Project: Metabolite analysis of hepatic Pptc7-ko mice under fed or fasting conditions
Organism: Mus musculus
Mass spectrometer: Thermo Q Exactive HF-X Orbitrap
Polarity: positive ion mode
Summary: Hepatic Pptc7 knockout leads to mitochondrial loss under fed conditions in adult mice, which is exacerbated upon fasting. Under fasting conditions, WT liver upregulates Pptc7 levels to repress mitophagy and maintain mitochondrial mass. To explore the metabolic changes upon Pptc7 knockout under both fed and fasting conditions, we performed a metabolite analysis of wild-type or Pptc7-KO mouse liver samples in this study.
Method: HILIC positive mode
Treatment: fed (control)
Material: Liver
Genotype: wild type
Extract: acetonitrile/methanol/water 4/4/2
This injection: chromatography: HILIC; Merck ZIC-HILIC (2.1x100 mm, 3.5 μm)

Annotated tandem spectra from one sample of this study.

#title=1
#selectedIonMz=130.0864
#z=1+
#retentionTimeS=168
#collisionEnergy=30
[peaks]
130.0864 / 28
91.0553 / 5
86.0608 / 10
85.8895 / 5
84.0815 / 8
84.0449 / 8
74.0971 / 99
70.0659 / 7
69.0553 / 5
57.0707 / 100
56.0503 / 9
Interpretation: Likely formula C6H11NO2 ([M+H]+, ion C6H12NO2+).
Peaks: 56.0503: C3H6N+ loss of C3H6O2 | 57.0707: C4H9+ loss of C2H3NO2 | 70.0659: C4H8N+ loss of C2H4O2 | 74.0971: C4H12N+ loss of C2O2 | 84.0449: C4H6NO+ loss of C2H6O | 84.0815: C5H10N+ loss of CH2O2 | 86.0608: C4H8NO+ loss of C2H4O | 130.0864: C6H12NO2+ precursor
Ranked candidates for C6H11NO2 [M+H]+: 0.18 Pipecolic acid, O=C(O)C1CCCCN1 | 0.04 N-(2-methylpropyl)-2-oxoacetamide, CC(C)CNC(=O)C=O | 0.78 none of these

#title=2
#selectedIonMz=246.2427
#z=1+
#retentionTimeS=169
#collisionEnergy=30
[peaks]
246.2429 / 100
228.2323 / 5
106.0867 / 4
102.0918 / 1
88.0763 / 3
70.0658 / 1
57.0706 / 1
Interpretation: Ion formula C14H32NO2+; adduct and structure open.
Peaks: 57.0706: C4H9+ | 228.2323: C14H30NO+ loss of H2O | 246.2429: C14H32NO2+ precursor

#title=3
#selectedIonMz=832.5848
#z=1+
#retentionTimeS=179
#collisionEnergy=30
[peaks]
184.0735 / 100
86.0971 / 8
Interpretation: Likely formula C48H82NO8P ([M+H]+, ion C48H83NO8P+).
Peaks: 86.0971: C5H12N+ | 184.0735: C5H15NO4P+

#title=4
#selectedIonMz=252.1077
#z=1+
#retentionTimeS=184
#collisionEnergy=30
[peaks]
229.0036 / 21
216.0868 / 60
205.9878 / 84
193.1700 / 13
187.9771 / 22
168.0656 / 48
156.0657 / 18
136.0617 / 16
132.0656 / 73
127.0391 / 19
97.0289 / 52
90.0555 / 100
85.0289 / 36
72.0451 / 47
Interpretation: Likely formula C9H17NO7 ([M+H]+, ion C9H18NO7+).
Peaks: 72.0451: C3H6NO+ | 85.0289: C4H5O2+ | 90.0555: C3H8NO2+ | 97.0289: C5H5O2+ | 127.0391: C6H7O3+ | 132.0656: C5H10NO3+ | 136.0617: C4H10NO4+ | 156.0657: C7H10NO3+ loss of C2H8O4 | 168.0656: C8H10NO3+ loss of CH8O4 | 216.0868: C9H14NO5+ loss of 2 H2O

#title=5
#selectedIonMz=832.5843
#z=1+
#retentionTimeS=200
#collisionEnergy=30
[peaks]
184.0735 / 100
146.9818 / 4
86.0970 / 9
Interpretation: Likely formula C48H82NO8P ([M+H]+, ion C48H83NO8P+).
Peaks: 86.0970: C5H12N+ | 184.0735: C5H15NO4P+

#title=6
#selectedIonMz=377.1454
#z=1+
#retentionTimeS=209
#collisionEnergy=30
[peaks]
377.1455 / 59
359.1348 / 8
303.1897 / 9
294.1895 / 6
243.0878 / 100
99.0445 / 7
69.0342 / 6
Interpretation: Putatively Riboflavin (C17H20N4O6, [M+H]+): OC(C(O)CO)C(O)Cn1c2nc(=O)[nH]c(=O)c-2nc2cc(C)c(C)cc21.
Peaks: 69.0342: C4H5O+ | 99.0445: C5H7O2+ | 377.1455: C17H21N4O6+ precursor

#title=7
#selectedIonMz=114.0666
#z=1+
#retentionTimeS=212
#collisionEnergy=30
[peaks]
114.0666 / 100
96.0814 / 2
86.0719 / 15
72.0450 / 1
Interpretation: Ion formula C4H8N3O+; adduct and structure open. Possibly formed in the source.
Peaks: 72.0450: C3H6NO+ loss of CH2N2 | 86.0719: C3H8N3+ loss of CO | 114.0666: C4H8N3O+ precursor

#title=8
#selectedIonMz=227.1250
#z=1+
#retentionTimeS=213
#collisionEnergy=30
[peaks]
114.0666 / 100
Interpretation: Ion formula C8H15N6O2+; adduct and structure open.
Peaks: 114.0666: C4H8N3O+

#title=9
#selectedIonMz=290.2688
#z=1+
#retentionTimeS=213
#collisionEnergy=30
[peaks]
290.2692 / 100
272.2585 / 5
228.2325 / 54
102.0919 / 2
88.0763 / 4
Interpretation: Likely formula C16H35NO3 ([M+H]+, ion C16H36NO3+).
Peaks: 88.0763: C4H10NO+ | 102.0919: C5H12NO+ | 228.2325: C14H30NO+ loss of C2H6O2 | 272.2585: C16H34NO2+ loss of H2O | 290.2692: C16H36NO3+ precursor
Ranked candidates for C16H35NO3 [M+H]+: 0.23 N,N-bis(2-hydroxyethyl)dodecan-1-amine oxide, CCCCCCCCCCCC[N+]([O-])(CCO)CCO | 0.21 2-[decyl-[2-(2-hydroxyethoxy)ethyl]amino]ethanol, CCCCCCCCCCN(CCO)CCOCCO | 0.05 1-[bis(2-hydroxyethyl)amino]dodecan-2-ol, CCCCCCCCCCC(O)CN(CCO)CCO | 0.51 none of these

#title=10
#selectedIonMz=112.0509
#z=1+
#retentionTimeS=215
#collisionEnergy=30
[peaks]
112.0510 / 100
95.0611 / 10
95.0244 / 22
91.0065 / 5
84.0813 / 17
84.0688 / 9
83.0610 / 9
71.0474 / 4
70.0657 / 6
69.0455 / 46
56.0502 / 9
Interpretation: Likely formula C4H5N3O ([M+H]+, ion C4H6N3O+).
Peaks: 56.0502: C3H6N+ loss of CN2O | 69.0455: C3H5N2+ loss of HNCO | 95.0244: C4H3N2O+ loss of NH3 | 112.0510: C4H6N3O+ precursor
Ranked candidates for C4H5N3O [M+H]+: 0.23 Cytosine, N=c1ccnc(O)[nH]1 | 0.06 Isocytosine, Nc1nc(=O)cc[nH]1 | 0.71 none of these

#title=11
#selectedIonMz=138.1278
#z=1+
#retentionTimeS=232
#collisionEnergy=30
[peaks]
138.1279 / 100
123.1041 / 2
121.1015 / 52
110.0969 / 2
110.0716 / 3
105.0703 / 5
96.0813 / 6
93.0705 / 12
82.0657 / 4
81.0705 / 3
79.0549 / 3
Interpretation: Ion formula C9H16N+; adduct and structure open.
Peaks: 79.0549: C6H7+ loss of C3H9N | 81.0705: C6H9+ loss of C3H7N | 82.0657: C5H8N+ loss of C4H8 | 93.0705: C7H9+ loss of C2H7N | 96.0813: C6H10N+ loss of C3H6 | 110.0969: C7H12N+ loss of C2H4 | 121.1015: C9H13+ loss of NH3 | 138.1279: C9H16N+ precursor

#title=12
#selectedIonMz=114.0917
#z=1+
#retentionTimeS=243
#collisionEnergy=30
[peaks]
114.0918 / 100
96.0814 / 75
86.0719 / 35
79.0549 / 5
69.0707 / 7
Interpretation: Likely formula C6H11NO ([M+H]+, ion C6H12NO+).
Peaks: 69.0707: C5H9+ loss of CH3NO | 79.0549: C6H7+ loss of H2O + NH3 | 96.0814: C6H10N+ loss of H2O | 114.0918: C6H12NO+ precursor
Ranked candidates for C6H11NO [M+H]+: 0.06 1-(prop-2-enylamino)propan-2-one, C=CCNCC(C)=O | 0.05 2,3,4,5-tetrahydro-1H-azepin-3-ol, OC1CCC=CNC1 | 0.05 1-imino-4-methylpentan-2-one, CC(C)CC(=O)C=N | 0.05 3-(propylamino)prop-2-enal, CCCNC=CC=O | 0.04 Caprolactam, OC1=NCCCCC1 | 0.75 none of these
